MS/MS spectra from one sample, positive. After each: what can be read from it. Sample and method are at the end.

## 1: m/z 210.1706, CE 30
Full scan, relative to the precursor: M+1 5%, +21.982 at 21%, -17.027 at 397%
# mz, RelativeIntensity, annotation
53.9854, 0.05, 
55.0187, 0.05, C3H3O+
59.0495, 1.00, C3H7O+
89.0602, 0.06, C4H9O2+
95.0496, 0.20, C6H7O+
105.0449, 0.06, 
107.0710, 0.17, C4H11O3+
117.0911, 0.32, C6H13O2+
124.0756, 0.07, 
141.0012, 0.43, 
192.1058, 0.05, 
193.1435, 0.10, C9H21O4+
199.1402, 0.05, 
206.9783, 0.05, 
Annotation: Ion C9H24NO4+, likely [M+NH4]+ of C9H20O4; structure open. Estimated probability 0.94. Retention 77 s.

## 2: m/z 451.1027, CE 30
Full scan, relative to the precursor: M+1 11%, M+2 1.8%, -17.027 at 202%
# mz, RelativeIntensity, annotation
163.0393, 1.00, C9H7O3+
197.1619, 0.13, 
242.9960, 0.44, C9H7O6S+
337.0913, 0.15, 
354.1188, 0.06, C16H20NO8+
434.0758, 0.28, C16H20NO11S+
Annotation: The ion is C16H23N2O11S+. Another ion of the same compound would help confirm this. Estimated probability 0.93. Retention 79 s.

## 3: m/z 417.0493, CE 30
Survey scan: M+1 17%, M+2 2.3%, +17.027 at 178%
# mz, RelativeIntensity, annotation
163.0393, 1.00, C9H7O3+
242.9964, 0.28, C9H7O6S+
Annotation: The ion is C16H17O11S+. Estimated probability 0.97. Retention 80 s.

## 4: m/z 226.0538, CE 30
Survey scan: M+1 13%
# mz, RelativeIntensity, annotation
81.0700, 0.04, C6H9+
108.0446, 0.06, C6H6NO+
140.0167, 0.47, C6H6NOS+
149.0059, 0.05, C8H5OS+
166.0325, 1.00, C8H8NOS+
167.0166, 0.08, C8H7O2S+
182.0275, 0.07, C8H8NO2S+
208.0431, 0.61, C10H10NO2S+
226.0537, 0.69, precursor
Annotation: Tentative composition C10H12NO3S+. Estimated probability 0.70. Retention 80 s.

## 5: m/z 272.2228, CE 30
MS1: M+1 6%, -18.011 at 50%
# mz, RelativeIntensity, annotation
69.0703, 0.04, C5H9+
81.0700, 0.05, C6H9+
95.0857, 0.10, C7H11+
109.1014, 0.08, C8H13+
121.1013, 0.05, C9H13+
135.1176, 0.05, C10H15+
152.1439, 0.06, C10H18N+
191.1802, 0.06, C14H23+
208.2063, 0.15, C14H26N+
209.1922, 0.04, 
226.2174, 0.04, C14H28NO+
236.2030, 0.04, 
254.2122, 1.00, C15H28NO2+
Annotation: Ion C15H30NO3+, likely [M+H]+ of C15H29NO3; structure open. Estimated probability 0.96. Retention 80 s.
Chance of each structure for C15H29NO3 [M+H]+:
- 15-amino-15-oxopentadecanoic acid, NC(=O)CCCCCCCCCCCCCC(=O)O (in silico), p=0.16
- none of these, p=0.84

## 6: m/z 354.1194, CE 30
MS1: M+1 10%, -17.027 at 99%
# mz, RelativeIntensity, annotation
163.0393, 1.00, C9H7O3+
337.0933, 0.06, C16H17O8+
Annotation: Ion C16H20NO8+, likely [M+NH4]+ of C16H16O8; structure open. Estimated probability 0.98. Retention 81 s.

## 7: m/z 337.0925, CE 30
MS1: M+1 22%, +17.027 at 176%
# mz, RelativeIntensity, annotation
145.0287, 0.04, C9H5O2+
163.0393, 1.00, C9H7O3+
Annotation: The ion is C16H17O8+. Estimated probability 1.00. Retention 81 s.

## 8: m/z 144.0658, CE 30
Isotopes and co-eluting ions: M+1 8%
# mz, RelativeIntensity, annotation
84.0446, 1.00, C4H6NO+
112.0761, 0.04, 
116.0710, 0.05, C5H10NO2+
144.0659, 0.16, precursor
Annotation: The ion is C6H10NO3+. Estimated probability 0.99. Retention 82 s.
Chance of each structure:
- Methyl L-pyroglutamate, COC(=O)C1CCC(O)=N1 as [M+H]+, p=0.45
- methyl glutamate, COC(=O)C(N)CCC(=O)O as [M+H-H2O]+, p=0.06
- none of these, p=0.49

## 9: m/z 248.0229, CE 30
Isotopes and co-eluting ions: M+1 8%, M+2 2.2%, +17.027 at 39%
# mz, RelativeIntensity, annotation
108.0446, 0.09, C6H6NO+
126.0552, 0.27, C6H8NO2+
168.0658, 1.00, C8H10NO3+
248.0228, 0.29, precursor
Annotation: The ion is C8H10NO6S+. Likely class: Organic sulfuric acids and derivatives. Estimated probability 1.00. Retention 82 s.

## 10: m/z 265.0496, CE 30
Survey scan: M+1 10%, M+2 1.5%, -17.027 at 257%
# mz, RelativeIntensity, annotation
108.0449, 0.04, C6H6NO+
126.0551, 0.12, C6H8NO2+
168.0659, 1.00, C8H10NO3+
248.0230, 0.84, C8H10NO6S+
Annotation: Ion C8H13N2O6S+, likely [M+NH4]+ of C8H9NO6S; structure open. Estimated probability 1.00. Retention 83 s.
Chance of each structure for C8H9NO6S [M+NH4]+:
- (5-acetamido-2-hydroxyphenyl) hydrogen sulfate, CC(=O)Nc1ccc(O)c(OS(=O)(=O)O)c1, p=0.17
- CC(=O)Nc1ccc(OS(=O)(=O)O)c(O)c1 (in silico), p=0.11
- 4-(acetylamino)-3-hydroxyphenyl hydrogen sulfate, CC(=O)Nc1ccc(OS(=O)(=O)O)cc1O, p=0.05
- none of these, p=0.67

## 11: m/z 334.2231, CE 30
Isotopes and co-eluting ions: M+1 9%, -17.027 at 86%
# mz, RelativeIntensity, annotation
60.0874, 0.26, 
69.0698, 0.26, C5H9+
81.0335, 1.00, C5H5O+
100.8895, 0.32, 
101.0601, 0.45, C5H9O2+
111.0444, 0.52, C6H7O2+
129.0550, 0.59, C6H9O3+
147.0654, 0.52, C6H11O4+
153.1281, 0.36, C10H17O+
171.1215, 0.24, 
171.1379, 0.93, C10H19O2+
198.1041, 0.26, 
281.1753, 0.33, C16H25O4+
Annotation: The ion is C16H32NO6+. Another ion of the same compound would help confirm this. Estimated probability 0.94. Retention 83 s.

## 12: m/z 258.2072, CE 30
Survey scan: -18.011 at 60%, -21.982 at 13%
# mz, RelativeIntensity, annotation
177.1636, 0.09, C13H21+
178.0495, 0.13, 
185.9220, 0.07, 
194.1903, 0.10, C13H24N+
210.1827, 0.08, 
240.1962, 1.00, C14H26NO2+
Annotation: Ion C14H28NO3+, likely [M+H]+ of C14H27NO3; structure open. Estimated probability 0.96. Retention 83 s.

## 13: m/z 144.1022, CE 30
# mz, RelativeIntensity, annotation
84.0446, 1.00, C4H6NO+
112.0754, 0.24, C6H10NO+
144.1025, 0.06, precursor
Annotation: The ion is C7H14NO2+. Estimated probability 0.99. Retention 84 s.

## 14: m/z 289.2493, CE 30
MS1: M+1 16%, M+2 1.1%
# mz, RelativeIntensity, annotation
180.1750, 0.07, C12H22N+
226.1806, 1.00, C13H24NO2+
244.1911, 0.12, C13H26NO3+
Annotation: Tentative composition C15H33N2O3+. Estimated probability 0.61. Retention 84 s.

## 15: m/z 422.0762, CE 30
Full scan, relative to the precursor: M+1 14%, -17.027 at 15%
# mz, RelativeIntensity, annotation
163.0394, 1.00, C9H7O3+
242.9965, 0.35, C9H7O6S+
325.0917, 0.06, C15H17O8+
405.0512, 0.06, 
Annotation: Ion C15H20NO11S+, likely [M+NH4]+ of C15H16O11S; structure open. Estimated probability 0.96. Retention 85 s.

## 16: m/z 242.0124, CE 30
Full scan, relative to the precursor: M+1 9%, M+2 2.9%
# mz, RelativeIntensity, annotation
161.0475, 0.11, C9H7NO2+•
162.0553, 1.00, C9H8NO2+
242.0124, 0.32, precursor
Annotation: Ion C9H8NO5S+, likely [M+H]+ of C9H7NO5S; structure open. Estimated probability 0.99. Retention 85 s.
Chance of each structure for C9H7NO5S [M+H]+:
- (8-hydroxyquinolin-5-yl) hydrogen sulfate, O=S(=O)(O)Oc1ccc(O)c2ncccc12, p=0.12
- none of these, p=0.88

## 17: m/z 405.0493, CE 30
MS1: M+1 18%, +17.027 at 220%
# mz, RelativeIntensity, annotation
163.0393, 1.00, C9H7O3+
242.9962, 0.25, C9H7O6S+
Annotation: The ion is C15H17O11S+. Another ion of the same compound would help confirm this. Estimated probability 0.92. Retention 87 s.

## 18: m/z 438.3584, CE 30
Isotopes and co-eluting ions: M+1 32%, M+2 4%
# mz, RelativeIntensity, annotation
86.0965, 0.07, 
113.0964, 0.20, C7H13O+
187.1490, 0.06, C14H19+
213.1640, 0.06, C16H21+
227.1806, 0.06, C17H23+
239.1807, 0.08, C18H23+
241.1960, 0.05, 
279.2116, 0.05, 
295.2429, 0.12, 
349.2903, 0.43, C26H37+
367.3000, 1.00, C26H39O+
385.3104, 0.53, C26H41O2+
Annotation: The ion is C26H48NO4+. Estimated probability 0.97. Retention 87 s.

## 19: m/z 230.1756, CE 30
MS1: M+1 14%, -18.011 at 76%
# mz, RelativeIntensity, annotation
69.0701, 0.04, C5H9+
81.0701, 0.05, C6H9+
83.0857, 0.07, C6H11+
93.0701, 0.04, C7H9+
149.1329, 0.17, C11H17+
166.1595, 0.19, C11H20N+
167.1434, 0.08, C11H19O+
184.1703, 0.08, C11H22NO+
212.1650, 1.00, C12H22NO2+
Annotation: Ion C12H24NO3+, likely [M+H]+ of C12H23NO3; structure open. Estimated probability 0.98. Retention 88 s.
Chance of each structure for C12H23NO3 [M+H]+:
- 12-amino-12-oxododecanoic acid, NC(=O)CCCCCCCCCCC(=O)O (in silico), p=0.21
- none of these, p=0.79

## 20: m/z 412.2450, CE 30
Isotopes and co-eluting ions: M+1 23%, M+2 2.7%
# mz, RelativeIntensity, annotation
70.0653, 0.19, C4H8N+
86.0965, 0.88, C5H12N+
116.0708, 1.00, C5H10NO2+
156.1021, 0.05, C8H14NO2+
Annotation: Ion C20H34N3O6+, likely [M+H]+ of C20H33N3O6; structure open. Estimated probability 0.98. Retention 89 s.

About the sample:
Organism: Homo sapiens
Mass spectrometer: Thermo Q Exactive Plus Orbitrap
Run details: material: jejunum lumen supernatant; method: HILIC, positive mode; time: time point 11; factor: Time point 11
Title: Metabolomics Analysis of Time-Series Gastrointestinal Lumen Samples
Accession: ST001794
